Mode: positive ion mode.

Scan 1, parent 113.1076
54.035 (15.9) = C3H4N+ (loss of C3H9N); 56.050 (2.8); 58.066 (3.0); 60.045 (6.2); 68.050 (3.0)
69.034 (2.1); 70.029 (1.9); 70.066 (10.8) = C4H8N+ (loss of C2H5N); 71.061 (2.2); 72.045 (2.5)
72.081 (3.1); 83.061 (100.0) = C4H7N2+ (loss of C2H6); 86.061 (5.7); 95.061 (5.2); 96.008 (1.1)
96.045 (1.2); 96.081 (11.5) = C6H10N+ (loss of NH3); 113.107 (9.7) = precursor
Identity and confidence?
Ion C6H13N2+, likely [M+H]+ of C6H12N2; structure open. Eluted at 655 s.

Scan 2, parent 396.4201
57.071 (11.1) = C4H9+; 69.071 (1.8) = C5H9+; 74.060 (2.9) = C3H8NO+; 88.076 (11.7) = C4H10NO+; 102.092 (6.1) = C5H12NO+
364.660 (1.5); 368.881 (1.5); 396.419 (100.0) = precursor
What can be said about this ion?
Ion C26H54NO+, likely [M+H]+ of C26H53NO; structure open. Eluted at 666 s.
Candidates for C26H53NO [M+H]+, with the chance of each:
N-octadecyloctanamide, CCCCCCCCCCCCCCCCCCNC(=O)CCCCCCC 16%
Hexacosanamide, CCCCCCCCCCCCCCCCCCCCCCCCCC(N)=O 5%
not listed 79%

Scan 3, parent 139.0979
55.055 (11.6) = C4H7+ (loss of C2H4N4); 56.050 (20.4) = C3H6N+ (loss of C3H5N3); 70.066 (21.2) = C4H8N+ (loss of C2H3N3); 71.061 (16.0) = C3H7N2+ (loss of C3H4N2); 72.081 (13.5) = C4H10N+ (loss of C2HN3)
80.050 (6.2) = C5H6N+ (loss of CH5N3); 81.045 (11.5) = C4H5N2+ (loss of C2H6N2); 83.061 (10.8) = C4H7N2+ (loss of C2H4N2); 95.061 (10.9) = C5H7N2+ (loss of CH4N2); 96.056 (5.8) = C4H6N3+ (loss of C2H5N)
96.081 (9.6); 97.077 (33.8) = C5H9N2+ (loss of CH2N2); 98.048 (17.2); 98.072 (20.8) = C4H8N3+ (loss of C2H3N); 112.087 (15.1) = C5H10N3+ (loss of HCN)
121.076 (5.8); 122.071 (42.7) = C6H8N3+ (loss of NH3); 139.098 (100.0) = precursor
Which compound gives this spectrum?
Composition C6H11N4+; not identified further. Eluted at 652 s.

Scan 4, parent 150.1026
56.050 (3.2) = C3H6N+ (loss of C5H6N2); 67.030 (44.3) = C3H3N2+ (loss of C5H9N); 68.027 (4.0); 68.033 (27.6); 68.050 (19.4) = C4H6N+ (loss of C4H6N2)
80.050 (3.4) = C5H6N+ (loss of C3H6N2); 81.045 (4.5) = C4H5N2+ (loss of C4H7N); 82.065 (6.7) = C5H8N+ (loss of C3H4N2); 83.061 (3.5) = C4H7N2+ (loss of C4H5N); 95.061 (4.8) = C5H7N2+ (loss of C3H5N)
96.069 (3.6); 107.061 (10.1) = C6H7N2+ (loss of C2H5N); 109.077 (29.6) = C6H9N2+ (loss of C2H3N); 110.084 (30.9); 122.071 (4.8) = C6H8N3+ (loss of C2H4)
123.092 (11.7) = C7H11N2+ (loss of HCN); 133.076 (11.1) = C8H9N2+ (loss of NH3); 150.102 (100.0) = precursor
What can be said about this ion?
Composition C8H12N3+; not identified further. Eluted at 653 s.

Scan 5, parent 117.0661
53.935 (5.6); 57.045 (5.6) = C2H5N2+ (loss of C2H4O2); 58.066 (7.7) = C3H8N+ (loss of CHNO2); 59.061 (27.8) = C2H7N2+ (loss of C2H2O2); 60.045 (9.8) = C2H6NO+ (loss of C2H3NO)
71.061 (7.7) = C3H7N2+ (loss of CH2O2); 72.045 (8.8) = C3H6NO+ (loss of CH3NO); 75.056 (100.0) = C2H7N2O+ (loss of C2H2O); 76.040 (6.4) = C2H6NO2+ (loss of C2H3N); 85.040 (23.3) = C3H5N2O+ (loss of CH4O)
Best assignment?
Ion C4H9N2O2+, likely [M+H]+ of C4H8N2O2; structure open. Eluted at 663 s.
Candidates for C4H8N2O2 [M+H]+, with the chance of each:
CC(=O)NNC(C)=O 13%
N-Acetylglycinamide, CC(=O)NCC(N)=O 4%
not listed 83%

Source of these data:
Mass spectrometer: Q Exactive Plus
Method: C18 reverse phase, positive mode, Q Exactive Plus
State: PA
Material: backyard soil
Extract: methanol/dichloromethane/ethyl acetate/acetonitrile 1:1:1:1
Setting: city: Hummelstown
Title: Universtiy of Oklahoma USA soils 2019
Accession: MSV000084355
